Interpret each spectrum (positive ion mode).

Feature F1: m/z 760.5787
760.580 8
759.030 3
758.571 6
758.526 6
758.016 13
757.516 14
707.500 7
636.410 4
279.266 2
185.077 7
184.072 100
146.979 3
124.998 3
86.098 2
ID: [M+H]+ of PC 34:1, C42H82NO8P. Retention time: 594 s.
Fragment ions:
184.072: C5H15NO4P+
760.580: C42H83NO8P+ (precursor)

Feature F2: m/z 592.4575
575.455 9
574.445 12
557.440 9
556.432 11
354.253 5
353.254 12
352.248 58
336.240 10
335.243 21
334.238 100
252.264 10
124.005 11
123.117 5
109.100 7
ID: Likely formula C32H65NO6S ([M+H]+, ion C32H66NO6S+). Class: Fatty Acyls. Retention time: 595 s.
Fragment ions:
109.100: C8H13+
123.117: C9H15+
124.005: C2H6NO3S+
334.238: C17H36NO3S+
352.248: C17H38NO4S+
556.432: C32H62NO4S+
574.445: C32H64NO5S+
Possible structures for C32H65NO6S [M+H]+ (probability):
23% CC(C)CCCCCCCCCCCC(O)C(CS(=O)(=O)O)NC(=O)C(O)CCCCCCCCCCC(C)C
3% CCCCCCCCCCCCCCC(O)C(CS(=O)(=O)O)NC(=O)C(O)CCCCCCCCCCCCC
74% something else

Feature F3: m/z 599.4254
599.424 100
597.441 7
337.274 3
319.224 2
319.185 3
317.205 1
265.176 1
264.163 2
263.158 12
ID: Unknown. Retention time: 601 s.

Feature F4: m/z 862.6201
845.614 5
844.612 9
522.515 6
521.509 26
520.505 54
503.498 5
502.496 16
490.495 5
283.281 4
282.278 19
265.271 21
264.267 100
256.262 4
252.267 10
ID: Hex2Cer 18:1;O2/16:0, C46H87NO13, [M+H]+ (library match). Retention time: 604 s.
Fragment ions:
252.267: C17H34N+
256.262: C16H34NO+
264.267: C18H34N+
282.278: C18H36NO+
490.495: C33H64NO+
502.496: C34H64NO+
844.612: C46H86NO12+

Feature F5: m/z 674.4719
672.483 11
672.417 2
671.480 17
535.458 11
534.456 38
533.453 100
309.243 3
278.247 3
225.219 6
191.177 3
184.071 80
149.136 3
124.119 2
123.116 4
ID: Ion formula C36H69NO8P+; adduct and structure open. Retention time: 611 s.
Fragment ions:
123.116: C9H15+
184.071: C5H15NO4P+
225.219: C15H29O+
533.453: C34H61O4+

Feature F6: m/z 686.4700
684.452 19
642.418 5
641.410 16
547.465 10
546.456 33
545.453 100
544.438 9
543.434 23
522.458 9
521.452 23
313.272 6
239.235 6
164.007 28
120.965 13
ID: PE 32:3, C37H68NO8P, [M+H]+; phosphatidylethanolamine by its class-specific fragments. Retention time: 622 s.
Fragment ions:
239.235: C16H31O+
313.272: C19H37O3+
521.452: C33H61O4+
543.434: C35H59O4+
545.453: C35H61O4+
547.465: C35H63O4+
641.410: C35H62O8P+

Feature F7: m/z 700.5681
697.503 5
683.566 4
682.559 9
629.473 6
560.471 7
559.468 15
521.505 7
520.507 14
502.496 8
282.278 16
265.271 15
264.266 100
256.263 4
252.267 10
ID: Fragments are those of a hexosylceramide. Mass fits HexCer 18:1;O2/16:0, C40H77NO8, as [M+H]+. Double-bond positions are not determined. Retention time: 626 s.
Fragment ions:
252.267: C17H34N+
264.266: C18H34N+
282.278: C18H36NO+
502.496: C34H64NO+
520.507: C34H66NO2+
521.505: C38H65+
682.559: C40H76NO7+

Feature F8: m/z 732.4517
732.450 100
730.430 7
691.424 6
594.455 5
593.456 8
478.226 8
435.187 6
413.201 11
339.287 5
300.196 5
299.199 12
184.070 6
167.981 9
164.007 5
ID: Precursor ion composition C41H67NO8P+; no structure assigned. Retention time: 633 s.
Fragment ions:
184.070: C5H15NO4P+
299.199: C20H27O2+
300.196: C19H26NO2+
339.287: C21H39O3+
435.187: C23H32O6P+
478.226: C25H37NO6P+
593.456: C39H61O4+
691.424: C39H64O8P+
732.450: C41H67NO8P+ (precursor)

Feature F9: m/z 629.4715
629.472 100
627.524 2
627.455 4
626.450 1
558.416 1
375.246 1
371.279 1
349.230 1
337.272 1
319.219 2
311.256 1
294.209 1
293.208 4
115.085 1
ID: No annotation. Retention time: 635 s.

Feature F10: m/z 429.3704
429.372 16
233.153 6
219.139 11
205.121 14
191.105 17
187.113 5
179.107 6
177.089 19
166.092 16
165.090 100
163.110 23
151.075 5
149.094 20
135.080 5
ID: Ion formula C29H49O2+; adduct and structure open. Class: Prenol lipids. Retention time: 639 s.
Fragment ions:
135.080: C9H11O+
149.094: C10H13O+
151.075: C9H11O2+
163.110: C11H15O+
165.090: C10H13O2+
177.089: C11H13O2+
179.107: C11H15O2+
191.105: C12H15O2+
205.121: C13H17O2+
233.153: C15H21O2+
429.372: C29H49O2+ (precursor)
Possible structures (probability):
12% Cc1c(C)c2c(c(C)c1O)C=CC(C)(CCCC(C)CCCC(C)CCCC(C)C)O2 as [M+H]+
9% Tocopherylquinone, CC1=C(C)C(=O)C(CCC(C)(O)CCCC(C)CCCC(C)CCCC(C)C)=C(C)C1=O as [M+H-H2O]+
4% Cc1c(C)c2c(c(C)c1O)CCC(C)(CCCC(C)CCCC(C)CCCC(C)(C)O)O2 as [M+H-H2O]+
3% 13-hydroxy-alpha-tocopherol, Cc1c(C)c2c(c(C)c1O)CCC(C)(CCCC(C)CCCC(C)CCCC(C)CO)O2 as [M+H-H2O]+
72% something else

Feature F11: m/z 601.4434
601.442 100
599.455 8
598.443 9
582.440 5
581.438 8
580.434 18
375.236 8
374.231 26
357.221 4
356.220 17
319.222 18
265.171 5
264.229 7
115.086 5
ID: No annotation. Retention time: 642 s.

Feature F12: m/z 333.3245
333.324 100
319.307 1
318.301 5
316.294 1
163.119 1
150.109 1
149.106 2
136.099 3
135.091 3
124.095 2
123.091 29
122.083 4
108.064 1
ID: Ion formula C22H41N2+; adduct and structure open. Retention time: 643 s.
Fragment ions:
123.091: C7H11N2+
135.091: C8H11N2+
149.106: C9H13N2+
333.324: C22H41N2+ (precursor)
Possible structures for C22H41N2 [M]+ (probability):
30% N,N-dimethyl-1-pentadecylpyridin-1-ium-4-amine, CCCCCCCCCCCCCCC[n+]1ccc(N(C)C)cc1
70% something else

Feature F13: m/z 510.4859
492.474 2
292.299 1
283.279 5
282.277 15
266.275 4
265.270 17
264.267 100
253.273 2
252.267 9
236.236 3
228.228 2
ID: Cer 18:1;O2/14:0, C32H63NO3, [M+H]+; ceramide by its class-specific fragments. Retention time: 645 s.
Fragment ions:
252.267: C17H34N+
264.267: C18H34N+
282.277: C18H36NO+

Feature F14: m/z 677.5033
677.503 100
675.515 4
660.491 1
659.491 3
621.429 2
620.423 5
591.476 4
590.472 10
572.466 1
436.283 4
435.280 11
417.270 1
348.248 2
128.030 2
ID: Likely formula C37H70N2O7 ([M+Na]+, ion C37H70N2NaO7+). Class: Carboxylic acids and derivatives. Retention time: 647 s.
Fragment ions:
128.030: C3H7NNaO3+
417.270: C22H38N2NaO4+
435.280: C22H40N2NaO5+
572.466: C36H62NO4+
659.491: C37H68N2NaO6+
677.503: C37H70N2NaO7+ (precursor)
Possible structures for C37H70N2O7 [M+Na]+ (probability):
48% CC(C)CCCCCCCCCCCC(=O)OC(CCCCCCCCCCCC(C)C)CC(=O)NCC(=O)NC(CO)C(=O)O
7% NAGlySer 15:0/17:0, CCCCCCCCCCCCCCC(=O)OC(CCCCCCCC)CCCCCCCC(=O)NCC(=O)NC(CO)C(=O)O
5% CCCC(C)CCCCCCCCCC(CC(=O)NCC(=O)NC(CO)C(=O)O)OC(=O)CCCCCCCCCCCC(C)C
40% something else

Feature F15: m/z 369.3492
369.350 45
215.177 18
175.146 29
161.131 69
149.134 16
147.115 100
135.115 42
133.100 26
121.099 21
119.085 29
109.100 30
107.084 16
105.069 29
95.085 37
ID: Ion formula C27H45+; adduct and structure open. Class: Steroids and steroid derivatives. Retention time: 660 s.
Fragment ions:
95.085: C7H11+
105.069: C8H9+
107.084: C8H11+
109.100: C8H13+
119.085: C9H11+
121.099: C9H13+
133.100: C10H13+
135.115: C10H15+
147.115: C11H15+
161.131: C12H17+
175.146: C13H19+
215.177: C16H23+
369.350: C27H45+ (precursor)

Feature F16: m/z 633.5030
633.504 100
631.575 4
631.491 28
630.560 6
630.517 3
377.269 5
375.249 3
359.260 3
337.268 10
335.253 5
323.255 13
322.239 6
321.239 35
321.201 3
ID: No annotation. Retention time: 670 s.

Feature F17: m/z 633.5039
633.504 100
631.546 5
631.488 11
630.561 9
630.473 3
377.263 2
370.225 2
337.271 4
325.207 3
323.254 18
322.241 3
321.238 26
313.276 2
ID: Not annotated. Retention time: 672 s.

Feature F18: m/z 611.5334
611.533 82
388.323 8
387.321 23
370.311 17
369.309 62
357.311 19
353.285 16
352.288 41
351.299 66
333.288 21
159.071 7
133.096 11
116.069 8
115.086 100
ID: Likely formula C36H70N2O5 ([M+H]+, ion C36H71N2O5+). Class: Carboxylic acids and derivatives. Retention time: 683 s.
Fragment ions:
115.086: C5H11N2O+
116.069: C5H10NO2+
133.096: C5H13N2O2+
333.288: C21H37N2O+
351.299: C21H39N2O2+
357.311: C20H41N2O3+
369.309: C21H41N2O3+
387.321: C21H43N2O4+
611.533: C36H71N2O5+ (precursor)
Possible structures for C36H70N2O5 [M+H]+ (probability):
8% CCCCCCCCCCCCCC(CC(=O)NC(CCCN)C(=O)O)OC(=O)CCCCCCCCCCCC(C)C (in silico)
3% CCCCCCCCCCCCCCC(=O)OC(CCCCCCCCCCCCC)CC(=O)NC(CCCN)C(=O)O (in silico)
3% CC(C)CCCCCCCCCCCC(=O)OC(CCCCCCCCCCC(C)C)CC(=O)NC(CCCN)C(=O)O (in silico)
86% something else

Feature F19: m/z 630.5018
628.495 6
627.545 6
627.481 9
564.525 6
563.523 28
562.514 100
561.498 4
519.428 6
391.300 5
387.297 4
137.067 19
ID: Ion formula C37H69NNaO5+; adduct and structure open. This ion alone may not settle the call. Retention time: 698 s.

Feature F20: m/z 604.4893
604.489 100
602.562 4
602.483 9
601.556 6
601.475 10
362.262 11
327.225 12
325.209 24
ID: No confident match or formula. Retention time: 699 s.

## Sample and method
Source given for the study: food metagenome
MS platform: maXis
Study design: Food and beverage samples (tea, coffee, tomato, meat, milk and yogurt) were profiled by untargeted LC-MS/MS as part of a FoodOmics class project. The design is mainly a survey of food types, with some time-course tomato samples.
This injection: method: C18 reversed-phase UHPLC, maXis Impact, positive mode; material: turkey; extract: ethanol
Study: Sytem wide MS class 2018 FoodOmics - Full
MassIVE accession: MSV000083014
